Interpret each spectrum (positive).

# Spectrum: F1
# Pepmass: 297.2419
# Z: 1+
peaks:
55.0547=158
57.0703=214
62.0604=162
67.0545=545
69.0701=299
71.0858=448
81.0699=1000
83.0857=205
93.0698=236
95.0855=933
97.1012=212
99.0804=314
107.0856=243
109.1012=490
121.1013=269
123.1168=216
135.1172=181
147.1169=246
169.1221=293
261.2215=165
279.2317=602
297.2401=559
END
Unknown. Retention time: 349 s.

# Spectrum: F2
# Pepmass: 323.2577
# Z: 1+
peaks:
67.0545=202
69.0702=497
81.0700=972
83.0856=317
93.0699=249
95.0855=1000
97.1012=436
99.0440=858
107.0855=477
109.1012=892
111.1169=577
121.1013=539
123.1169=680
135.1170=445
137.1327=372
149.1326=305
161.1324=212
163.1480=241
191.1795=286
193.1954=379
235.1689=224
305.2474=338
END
Assigned ions: 95.0855 C7H11+, 81.0700 C6H9+. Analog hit: FA 18:2;O | [M+H-H2O]+ | delta +44.0262 | +C2H4O. 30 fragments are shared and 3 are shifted. Ion formula C20H35O3+. The formula is firmer than the structure. Retention time: 349 s.

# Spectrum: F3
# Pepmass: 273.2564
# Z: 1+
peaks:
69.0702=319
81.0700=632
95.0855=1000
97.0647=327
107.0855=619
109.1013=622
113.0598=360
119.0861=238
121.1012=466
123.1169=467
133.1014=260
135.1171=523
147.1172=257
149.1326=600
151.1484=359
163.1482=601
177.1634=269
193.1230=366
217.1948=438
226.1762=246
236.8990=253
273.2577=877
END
Composition C20H33+; not identified further. Confidence 1.00. Retention time: 409 s.

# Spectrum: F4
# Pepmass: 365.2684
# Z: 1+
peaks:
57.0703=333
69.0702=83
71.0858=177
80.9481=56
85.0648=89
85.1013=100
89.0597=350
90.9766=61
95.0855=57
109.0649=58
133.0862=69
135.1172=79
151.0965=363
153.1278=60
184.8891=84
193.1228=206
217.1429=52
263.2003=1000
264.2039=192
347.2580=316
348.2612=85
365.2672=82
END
Fragments: 347.2580 C22H35O3+, 263.2003 C17H27O2+, 193.1228 C12H17O2+, 151.0965 C6H15O4+, 71.0858 C5H11+, 57.0703 C4H9+. Composition C22H37O4+; not identified further. Confidence 0.97. Retention time: 388 s.

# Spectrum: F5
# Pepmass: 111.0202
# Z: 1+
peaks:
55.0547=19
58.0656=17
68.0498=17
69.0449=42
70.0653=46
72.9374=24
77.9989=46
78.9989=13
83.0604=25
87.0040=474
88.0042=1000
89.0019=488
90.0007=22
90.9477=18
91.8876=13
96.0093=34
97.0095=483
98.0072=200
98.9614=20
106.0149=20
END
No annotation. Retention time: 385 s.

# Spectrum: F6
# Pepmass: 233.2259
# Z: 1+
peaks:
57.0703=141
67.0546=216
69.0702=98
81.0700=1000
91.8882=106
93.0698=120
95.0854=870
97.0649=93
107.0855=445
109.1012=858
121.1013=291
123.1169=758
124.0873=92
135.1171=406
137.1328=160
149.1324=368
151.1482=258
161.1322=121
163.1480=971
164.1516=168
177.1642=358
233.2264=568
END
Composition C17H29+; not identified further. Confidence 1.00. Retention time: 350 s.

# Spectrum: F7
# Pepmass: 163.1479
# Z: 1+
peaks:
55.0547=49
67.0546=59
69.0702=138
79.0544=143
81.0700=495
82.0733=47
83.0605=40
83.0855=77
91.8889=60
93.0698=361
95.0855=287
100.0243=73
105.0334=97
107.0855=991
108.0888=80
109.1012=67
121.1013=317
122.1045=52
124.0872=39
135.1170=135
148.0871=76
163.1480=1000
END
Assigned ions: 107.0855 C8H11+, 81.0700 C6H9+. Composition C12H19+; not identified further. Confidence 1.00. Retention time: 349 s.

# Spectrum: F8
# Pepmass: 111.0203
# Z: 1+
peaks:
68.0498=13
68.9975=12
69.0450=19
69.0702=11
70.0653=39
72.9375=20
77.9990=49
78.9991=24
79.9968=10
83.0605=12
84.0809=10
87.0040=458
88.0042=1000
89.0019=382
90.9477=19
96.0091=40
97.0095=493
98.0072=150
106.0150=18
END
No confident match or formula. Retention time: 375 s.

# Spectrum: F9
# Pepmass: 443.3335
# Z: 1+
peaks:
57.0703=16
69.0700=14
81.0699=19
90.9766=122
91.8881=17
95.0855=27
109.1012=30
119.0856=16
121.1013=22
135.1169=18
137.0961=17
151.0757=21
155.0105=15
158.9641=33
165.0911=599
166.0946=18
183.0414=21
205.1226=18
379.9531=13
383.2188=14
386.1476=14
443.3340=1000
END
No confident match or formula. Retention time: 370 s.

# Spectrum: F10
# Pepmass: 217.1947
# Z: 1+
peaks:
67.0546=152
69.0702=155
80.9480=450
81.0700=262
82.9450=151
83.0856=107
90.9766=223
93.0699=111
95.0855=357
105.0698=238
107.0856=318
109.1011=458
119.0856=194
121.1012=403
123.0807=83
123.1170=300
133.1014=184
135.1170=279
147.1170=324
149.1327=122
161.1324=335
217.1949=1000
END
Peaks explained: 161.1324 C12H17+, 147.1170 C11H15+, 121.1012 C9H13+, 109.1011 C8H13+, 107.0856 C8H11+, 95.0855 C7H11+. Composition C16H25+; not identified further. Confidence 1.00. Retention time: 351 s.

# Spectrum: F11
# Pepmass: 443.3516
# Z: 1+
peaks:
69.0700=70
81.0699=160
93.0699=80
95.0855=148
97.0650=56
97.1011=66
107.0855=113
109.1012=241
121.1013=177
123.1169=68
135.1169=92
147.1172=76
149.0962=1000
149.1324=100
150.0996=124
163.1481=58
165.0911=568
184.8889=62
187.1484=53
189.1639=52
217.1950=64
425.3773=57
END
Peaks explained: 165.0911 C10H13O2+, 149.0962 C10H13O+, 121.1013 C9H13+, 109.1012 C8H13+, 95.0855 C7H11+, 81.0699 C6H9+. Composition C29H47O3+; not identified further. Confidence 0.99. Retention time: 401 s.

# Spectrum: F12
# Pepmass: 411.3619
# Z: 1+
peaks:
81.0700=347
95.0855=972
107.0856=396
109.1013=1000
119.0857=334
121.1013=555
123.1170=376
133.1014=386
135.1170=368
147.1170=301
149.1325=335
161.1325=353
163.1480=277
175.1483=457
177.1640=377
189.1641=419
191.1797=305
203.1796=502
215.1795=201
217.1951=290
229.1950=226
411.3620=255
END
Fragment formulas: 109.1013 C8H13+, 95.0855 C7H11+. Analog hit: Beta-Boswellic acid | CC1CCC2(C)CCC3(C)C(=CCC4C5(C)CCC(O)C(C)(C(=O)O)C5CCC43C)C2C1C | [M+H-H2O]+ | delta -27.9949 | -CO. (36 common, 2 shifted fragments) That gives C29H47O+. The formula is firmer than the structure. Retention time: 404 s.

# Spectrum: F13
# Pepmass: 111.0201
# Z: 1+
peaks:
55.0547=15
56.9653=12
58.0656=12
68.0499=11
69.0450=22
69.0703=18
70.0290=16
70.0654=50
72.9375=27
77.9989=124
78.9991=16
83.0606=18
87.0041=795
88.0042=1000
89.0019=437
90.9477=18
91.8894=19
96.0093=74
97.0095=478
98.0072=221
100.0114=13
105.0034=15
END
No annotation. Retention time: 363 s.

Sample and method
Organism: Homo sapiens
Instrument: Q Exactive
Clinical group: schizophrenia
Method: positive mode, Q Exactive
Material: stool
Data set: Schizophrenia and aging study
Keywords: Metabolomics, Stool, LC/MS
